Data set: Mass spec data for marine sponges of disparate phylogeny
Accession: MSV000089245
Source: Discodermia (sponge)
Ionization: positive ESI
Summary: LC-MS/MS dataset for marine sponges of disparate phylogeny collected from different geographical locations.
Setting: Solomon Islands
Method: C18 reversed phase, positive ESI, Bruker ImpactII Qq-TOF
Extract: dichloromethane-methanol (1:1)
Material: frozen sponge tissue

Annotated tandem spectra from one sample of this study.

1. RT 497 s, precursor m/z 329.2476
- 125.0960[100] <C8H13O+>
- 119.0859[42] <C9H11+>
- 111.0805[34] <C7H11O+>
- 107.0857[32] <C8H11+>
- 105.0698[32] <C8H9+>
- 225.1639[29] <C17H21+ loss of C5H12O2>
- 199.1479[28] <C15H19+ loss of C7H14O2>
- 329.2480[27] <precursor>
- 95.0857[24] <C7H11+>
- 311.2379[24]
- 91.0543[24] <C7H7+>
- 131.0854[23] <C10H11+ loss of C12H22O2>
- 133.1014[22] <C10H13+ loss of C12H20O2>
- 123.0803[21] <C8H11O+>
- 157.1013[20] <C12H13+ loss of C10H20O2>
- 83.0492[19] <C5H7O+>
- 159.1165[18] <C12H15+ loss of C10H18O2>
- 93.0703[17] <C7H9+>
- 185.1327[17] <C14H17+ loss of C8H16O2>
- 147.1163[16] <C11H15+ loss of C11H18O2>
- 145.1011[15] <C11H13+ loss of C11H20O2>
- 187.1478[14] <C14H19+ loss of C8H14O2>
-> Ion formula C22H33O2+; adduct and structure open. Estimated probability 1.00.

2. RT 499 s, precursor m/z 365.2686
- 107.0493[100] <C7H7O+>
- 135.0804[83] <C9H11O+>
- 365.2691[68] <precursor>
- 109.1012[47] <C8H13+>
- 219.1744[45] <C15H23O+ loss of C7H14O3>
- 79.0544[39] <C6H7+>
- 107.0854[39] <C8H11+>
- 93.0702[31] <C7H9+>
- 95.0859[28] <C7H11+>
- 91.0545[21] <C7H7+>
- 119.0857[21] <C9H11+>
- 149.0961[20] <C10H13O+>
- 105.0697[18] <C8H9+>
- 123.0802[18] <C8H11O+>
- 133.1014[16] <C10H13+>
- 263.2010[13] <C17H27O2+ loss of C5H10O2>
- 71.0497[13] <C4H7O+>
- 87.0440[13] <C4H7O2+>
- 261.2213[13] <C18H29O+ loss of C4H8O3>
- 111.0801[12] <C7H11O+>
- 81.0702[12] <C6H9+>
- 135.1163[12] <C10H15+>
-> Ion formula C22H37O4+; adduct and structure open. Estimated probability 1.00.

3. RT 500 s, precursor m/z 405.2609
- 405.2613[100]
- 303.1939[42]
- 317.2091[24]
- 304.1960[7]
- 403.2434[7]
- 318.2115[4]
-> Likely formula C22H38O5 ([M+Na]+, ion C22H38NaO5+). Estimated probability 0.97.
Chance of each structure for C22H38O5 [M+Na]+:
- CC(C)C(CC=C1C(=O)OC(CO)(COC(=O)C(C)(C)C)C1(C)C)C(C)C 0.13
- CC(C)CC(CC=C1CC(CO)(COC(=O)C(C)(C)C)OC1=O)CC(C)C 0.12
- [4-(4-pentanoyloxycyclohexyl)oxycyclohexyl] pentanoate, CCCCC(=O)OC1CCC(OC2CCC(OC(=O)CCCC)CC2)CC1 0.05
- none of these 0.70

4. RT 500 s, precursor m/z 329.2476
- 125.0961[100] <C8H13O+>
- 119.0855[50] <C9H11+>
- 107.0855[38] <C8H11+>
- 105.0698[29] <C8H9+>
- 329.2475[28] <precursor>
- 95.0858[27] <C7H11+>
- 123.0805[26] <C8H11O+>
- 91.0544[25] <C7H7+>
- 83.0494[24] <C5H7O+>
- 133.1009[23] <C10H13+ loss of C12H20O2>
- 131.0854[23] <C10H11+ loss of C12H22O2>
- 199.1479[22] <C15H19+ loss of C7H14O2>
- 93.0697[21] <C7H9+>
- 111.0804[21] <C7H11O+>
- 225.1638[19] <C17H21+ loss of C5H12O2>
- 157.1014[19] <C12H13+ loss of C10H20O2>
- 145.1011[19] <C11H13+ loss of C11H20O2>
- 185.1323[18] <C14H17+ loss of C8H16O2>
- 159.1166[17] <C12H15+ loss of C10H18O2>
- 311.2372[17] <C22H31O+ loss of H2O>
- 79.0544[16] <C6H7+>
- 81.0702[16] <C6H9+>
-> Likely formula C22H32O2 ([M+H]+, ion C22H33O2+). Estimated probability 0.75.
Chance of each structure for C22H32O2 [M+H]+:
- CC1(C)C(=O)CCC2(C)C1=CCC1(C)C3CCC(=O)C3(C)CCC21 0.13
- none of these 0.87

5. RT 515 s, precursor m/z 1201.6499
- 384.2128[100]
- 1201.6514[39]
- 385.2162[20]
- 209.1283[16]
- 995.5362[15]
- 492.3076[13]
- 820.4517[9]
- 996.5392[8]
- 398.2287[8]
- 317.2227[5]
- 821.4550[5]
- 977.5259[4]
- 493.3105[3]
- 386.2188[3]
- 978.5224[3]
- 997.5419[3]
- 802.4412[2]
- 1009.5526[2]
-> Unassigned.

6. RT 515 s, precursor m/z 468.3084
- 468.3085[100] <precursor>
- 184.0732[93] <C5H15NO4P+>
- 104.1070[52] <C5H14NO+>
- 86.0963[15] <C5H12N+>
- 124.9997[13] <C2H6O4P+>
- 185.0764[6]
- 466.2939[5]
- 450.2975[5] <C22H45NO6P+ loss of H2O>
-> LPC 14:0, C22H46NO7P, [M+H]+; lysophosphatidylcholine by its class-specific fragments.

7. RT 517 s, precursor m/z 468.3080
- 468.3090[100] <precursor>
- 184.0730[84] <C5H15NO4P+>
- 104.1071[46] <C5H14NO+>
- 124.9997[16] <C2H6O4P+>
- 86.0967[11] <C5H12N+>
- 450.2976[4] <C22H45NO6P+ loss of H2O>
- 185.0766[4]
- 166.0624[3] <C5H13NO3P+>
- 285.2427[3]
- 105.1105[2]
-> Level 3: LPC 14:0 | C22H46NO7P | [M+H]+.

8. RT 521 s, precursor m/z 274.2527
- 274.2528[100] <precursor>
- 106.0651[6] <C7H8N+ loss of C12H24>
- 92.0499[5] <C6H6N+ loss of C13H26>
- 190.1590[4] <C13H20N+ loss of C6H12>
- 218.1911[3]
- 93.0575[3] <C6H7N+•>
- 204.1737[3] <C14H22N+ loss of C5H10>
-> Likely formula C19H31N ([M+H]+, ion C19H32N+). Estimated probability 0.87.
Chance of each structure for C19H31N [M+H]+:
- CCCCCC=CCCCCCCCc1cccnc1 (in silico) 0.13
- none of these 0.87

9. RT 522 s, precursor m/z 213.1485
- 181.1221[100] <C11H17O2+ loss of CH4O>
- 111.0440[62] <C6H7O2+ loss of C6H14O>
- 125.0594[30] <C7H9O2+ loss of C5H12O>
- 163.1116[29] <C11H15O+ loss of CH6O2>
- 135.1165[21] <C10H15+ loss of C2H6O3>
- 182.1256[15]
- 107.0858[11] <C8H11+ loss of C4H10O3>
- 145.1009[9] <C11H13+ loss of CH8O3>
- 97.0647[9] <C6H9O+ loss of C6H12O2>
- 195.1384[9] <C12H19O2+ loss of H2O>
- 93.0701[8] <C7H9+ loss of C5H12O3>
- 135.0799[8] <C9H11O+ loss of C3H10O2>
- 95.0854[6] <C7H11+ loss of C5H10O3>
- 91.0544[6] <C7H7+ loss of C5H14O3>
- 153.1266[6] <C10H17O+ loss of C2H4O2>
- 139.0750[5] <C8H11O2+ loss of C4H10O>
- 213.1490[5]
- 109.0645[5] <C7H9O+ loss of C5H12O2>
- 127.0751[4] <C7H11O2+ loss of C5H10O>
- 111.0797[4]
- 126.0633[3]
- 105.0696[3]
-> Ion formula C12H21O3+; adduct and structure open. Estimated probability 1.00.

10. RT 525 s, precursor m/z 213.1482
- 181.1220[100] <C11H17O2+ loss of CH4O>
- 111.0439[59] <C6H7O2+ loss of C6H14O>
- 125.0597[25] <C7H9O2+ loss of C5H12O>
- 163.1114[23] <C11H15O+ loss of CH6O2>
- 135.1167[19] <C10H15+ loss of C2H6O3>
- 182.1259[10]
- 107.0855[10] <C8H11+ loss of C4H10O3>
- 145.1007[10] <C11H13+ loss of CH8O3>
- 195.1379[8] <C12H19O2+ loss of H2O>
- 135.0802[7] <C9H11O+ loss of C3H10O2>
- 93.0696[7] <C7H9+ loss of C5H12O3>
- 97.0646[7] <C6H9O+ loss of C6H12O2>
- 213.1483[6] <precursor>
- 95.0853[6] <C7H11+ loss of C5H10O3>
- 91.0544[6] <C7H7+ loss of C5H14O3>
- 153.1269[5] <C10H17O+ loss of C2H4O2>
- 139.0747[5] <C8H11O2+ loss of C4H10O>
- 109.0647[4] <C7H9O+ loss of C5H12O2>
- 105.0699[4] <C8H9+ loss of C4H12O3>
- 112.0473[3]
- 127.0745[3]
- 111.0800[3]
-> Ion formula C12H21O3+; adduct and structure open. Estimated probability 1.00.

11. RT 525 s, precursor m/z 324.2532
- 324.2527[100] <precursor>
- 140.0703[13] <C7H10NO2+ loss of C12H24O>
- 166.0859[11] <C9H12NO2+ loss of C10H22O>
- 95.0854[9] <C7H11+>
- 81.0701[9] <C6H9+>
- 179.1790[8] <C13H23+ loss of C6H11NO3>
- 109.1012[6] <C8H13+>
- 128.0699[6] <C6H10NO2+ loss of C13H24O>
- 126.0543[5] <C6H8NO2+ loss of C13H26O>
- 123.1166[5] <C9H15+>
- 306.2448[5]
- 322.2374[5]
-> Likely formula C19H33NO3 ([M+H]+, ion C19H34NO3+). Estimated probability 0.92.
Chance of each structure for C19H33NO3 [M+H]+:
- Melophlin O, CCC(C)CCCCCCCCC(O)=C1C(=O)C(C)N(C)C1=O 0.15
- Melophlin N, CC(C)CCCCCCCCCC(O)=C1C(=O)C(C)N(C)C1=O 0.12
- Melophlin C, CCCCCCCC(C)CCCC(O)=C1C(=O)C(C)N(C)C1=O 0.09
- melophlin B, CCCCCCCCC(C)CCC(O)=C1C(=O)C(C)N(C)C1=O 0.06
- none of these 0.58

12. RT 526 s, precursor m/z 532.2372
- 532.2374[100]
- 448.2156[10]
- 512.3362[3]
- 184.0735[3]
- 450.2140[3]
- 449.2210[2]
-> Not annotated.

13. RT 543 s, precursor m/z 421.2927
- 421.2929[100] <precursor>
- 319.2248[31]
- 333.2402[22]
- 419.2793[7]
- 320.2283[6]
- 111.0413[5] <C4H8NaO2+>
- 334.2437[4]
- 125.0573[3] <C5H10NaO2+>
- 123.0413[3] <C5H8NaO2+>
-> Likely formula C23H42O5 ([M+Na]+, ion C23H42NaO5+). Estimated probability 0.98.

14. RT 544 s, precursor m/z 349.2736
- 349.2739[100] <precursor>
- 105.0699[63] <C8H9+>
- 93.0698[58] <C7H9+>
- 133.1010[57] <C10H13+>
- 91.0543[53] <C7H7+>
- 119.0854[51] <C9H11+>
- 121.1010[47] <C9H13+>
- 147.1167[42] <C11H15+>
- 107.0854[40] <C8H11+>
- 79.0543[34] <C6H7+>
- 95.0856[32] <C7H11+>
- 135.1167[24] <C10H15+>
- 109.1014[18] <C8H13+>
- 81.0700[18] <C6H9+>
- 161.1321[16] <C12H17+ loss of C10H20O3>
- 145.1006[14] <C11H13+>
- 131.0852[13] <C10H11+>
- 89.0597[12]
- 246.1976[12]
- 117.0696[12] <C9H9+>
- 203.1791[11] <C15H23+ loss of C7H14O3>
- 71.0492[11]
-> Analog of *OCC1CO1 with * = one 20:4 acyl chain; mass difference -12.0000, -C. So [M+H]+ of C22H36O3. Treat the relationship as a lead only.

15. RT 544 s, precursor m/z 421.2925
- 421.2921[100] <precursor>
- 319.2243[32]
- 333.2398[20]
- 320.2287[6]
- 111.0413[5] <C4H8NaO2+>
- 334.2432[4]
- 419.2788[4]
- 123.0415[4] <C5H8NaO2+>
- 125.0576[3] <C5H10NaO2+>
-> Likely formula C23H42O5 ([M+Na]+, ion C23H42NaO5+). Estimated probability 0.98.

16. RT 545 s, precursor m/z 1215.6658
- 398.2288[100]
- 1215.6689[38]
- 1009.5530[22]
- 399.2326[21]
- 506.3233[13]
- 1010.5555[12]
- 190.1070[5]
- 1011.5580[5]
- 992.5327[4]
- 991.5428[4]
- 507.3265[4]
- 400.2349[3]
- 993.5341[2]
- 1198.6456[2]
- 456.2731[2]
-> No confident match or formula.

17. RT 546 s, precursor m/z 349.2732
- 349.2737[100] <precursor>
- 133.1008[63] <C10H13+>
- 105.0699[52] <C8H9+>
- 93.0699[50] <C7H9+>
- 119.0854[48] <C9H11+>
- 91.0543[45] <C7H7+>
- 121.1009[42] <C9H13+>
- 147.1165[39] <C11H15+>
- 107.0853[36] <C8H11+>
- 95.0855[28] <C7H11+>
- 79.0543[27] <C6H7+>
- 135.1164[26] <C10H15+>
- 81.0698[15] <C6H9+>
- 131.0853[14] <C10H11+>
- 109.1008[14] <C8H13+>
- 246.1974[14] <C17H26O+•>
- 161.1322[14] <C12H17+ loss of C10H20O3>
- 203.1790[12] <C15H23+ loss of C7H14O3>
- 145.1008[11] <C11H13+>
- 89.0601[11]
- 187.1480[10] <C14H19+ loss of C8H18O3>
- 159.1160[10] <C12H15+ loss of C10H22O3>
-> Ion formula C22H37O3+; adduct and structure open. Estimated probability 0.99.

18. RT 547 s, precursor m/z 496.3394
- 184.0730[100] <C5H15NO4P+>
- 496.3401[48] <precursor>
- 104.1069[16] <C5H14NO+>
- 86.0964[9] <C5H12N+>
- 124.9995[8] <C2H6O4P+>
- 185.0764[5]
- 325.2739[3]
- 141.0478[2]
-> Fragments are those of a lysophosphatidylcholine. Mass fits LPC 16:0, C24H50NO7P, as [M+H]+.

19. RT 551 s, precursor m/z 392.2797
- 392.2795[100] <precursor>
- 226.1432[25] <C12H20NO3+ loss of C11H18O>
- 107.0855[24] <C8H11+>
- 261.1844[17] <C17H25O2+ loss of C6H13NO2>
- 86.0968[14] <C5H12N+>
- 126.0911[12] <C7H12NO+>
- 175.1478[12] <C13H19+>
- 233.1897[11] <C16H25O+ loss of C7H13NO3>
- 147.1164[11] <C11H15+>
- 215.1791[10] <C16H23+ loss of C7H15NO4>
- 243.1745[8] <C17H23O+ loss of C6H15NO3>
- 125.0835[8]
- 119.0852[7] <C9H11+>
- 145.1015[7] <C11H13+>
- 105.0693[7] <C8H9+>
- 219.1736[6] <C15H23O+ loss of C8H15NO3>
- 133.1007[6] <C10H13+>
- 159.1167[6] <C12H15+>
- 173.1321[6] <C13H17+>
- 95.0856[6] <C7H11+>
- 93.0698[5] <C7H9+>
-> Ion formula C23H38NO4+; adduct and structure open. Estimated probability 1.00.

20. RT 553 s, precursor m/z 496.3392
- 184.0732[100] <C5H15NO4P+>
- 325.2729[42] <C20H37O3+ loss of C4H14NO4P>
- 496.3399[32] <precursor>
- 104.1070[17] <C5H14NO+>
- 494.3242[15]
- 124.9991[10] <C2H6O4P+>
- 326.2769[9]
- 86.0967[8] <C5H12N+>
- 244.1111[7]
- 141.0477[7]
- 493.4499[6]
- 185.0761[5]
-> lysophosphatidylcholine; LPC 16:0; C24H50NO7P; [M+H]+.

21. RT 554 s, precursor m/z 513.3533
- 513.3535[100] <precursor>
- 172.1328[50] <C9H18NO2+>
- 282.2062[21] <C16H28NO3+>
- 511.2887[17]
- 109.1008[16] <C8H13+>
- 194.0809[15] <C10H12NO3+>
- 154.1223[14] <C9H16NO+>
- 86.0967[11] <C5H12N+>
- 126.1271[10] <C8H16N+>
- 232.1537[7] <C11H22NO4+>
- 264.1961[7] <C16H26NO2+>
- 495.3438[6] <C27H47N2O6+ loss of H2O>
- 208.1330[6] <C12H18NO2+>
- 173.1360[5]
- 283.2091[5]
- 511.3360[4]
- 196.1331[3] <C11H18NO2+>
- 510.3776[3]
- 137.0951[3] <C9H13O+>
- 128.1071[3] <C7H14NO+>
- 511.3832[3]
- 188.0529[2]
-> Likely formula C27H48N2O7 ([M+H]+, ion C27H49N2O7+). Estimated probability 0.97.

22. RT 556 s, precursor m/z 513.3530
- 513.3538[100] <precursor>
- 172.1328[68] <C9H18NO2+>
- 282.2060[22] <C16H28NO3+>
- 109.1012[19] <C8H13+>
- 86.0966[17] <C5H12N+>
- 154.1225[13] <C9H16NO+>
- 194.0810[12] <C10H12NO3+>
- 264.1957[11] <C16H26NO2+>
- 511.2890[10]
- 232.1541[9] <C11H22NO4+>
- 126.1277[8] <C8H16N+>
- 495.3444[7]
- 208.1325[6] <C12H18NO2+>
- 173.1363[6]
- 283.2099[5]
- 196.1328[4] <C11H18NO2+>
- 188.0523[4]
- 137.0960[4] <C9H13O+>
- 132.1014[3] <C6H14NO2+>
- 133.1004[3] <C10H13+>
- 161.1317[3] <C12H17+>
- 511.3380[3]
-> Likely formula C27H48N2O7 ([M+H]+, ion C27H49N2O7+). Estimated probability 0.97.

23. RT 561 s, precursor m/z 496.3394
- 184.0727[100] <C5H15NO4P+>
- 496.3395[53] <precursor>
- 104.1068[16] <C5H14NO+>
- 124.9995[9] <C2H6O4P+>
- 86.0965[8] <C5H12N+>
- 325.2734[6] <C20H37O3+ loss of C4H14NO4P>
- 185.0760[5]
-> LPC 16:0, C24H50NO7P, [M+H]+; lysophosphatidylcholine by its class-specific fragments.

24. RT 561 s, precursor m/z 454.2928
- 313.2735[100] <C19H37O3+ loss of C2H8NO4P>
- 454.2932[40] <precursor>
- 314.2763[20]
- 98.9839[19] <H4O4P+>
- 436.2824[19] <C21H43NO6P+ loss of H2O>
- 173.0203[14] <C3H10O6P+>
- 282.2793[7] <C18H36NO+ loss of C3H9O6P>
- 393.2378[5] <C19H38O6P+ loss of C2H7NO>
- 285.2789[5] <C18H37O2+ loss of C3H8NO5P>
-> LPE 16:0, C21H44NO7P, [M+H]+; lysophosphatidylethanolamine by its class-specific fragments.

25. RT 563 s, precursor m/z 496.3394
- 184.0728[100] <C5H15NO4P+>
- 496.3399[58] <precursor>
- 104.1068[24] <C5H14NO+>
- 325.2736[11] <C20H37O3+ loss of C4H14NO4P>
- 124.9994[11] <C2H6O4P+>
- 86.0963[9] <C5H12N+>
- 185.0758[6]
- 326.2776[2]
-> Lipid: LPC 16:0 (C24H50NO7P, [M+H]+).
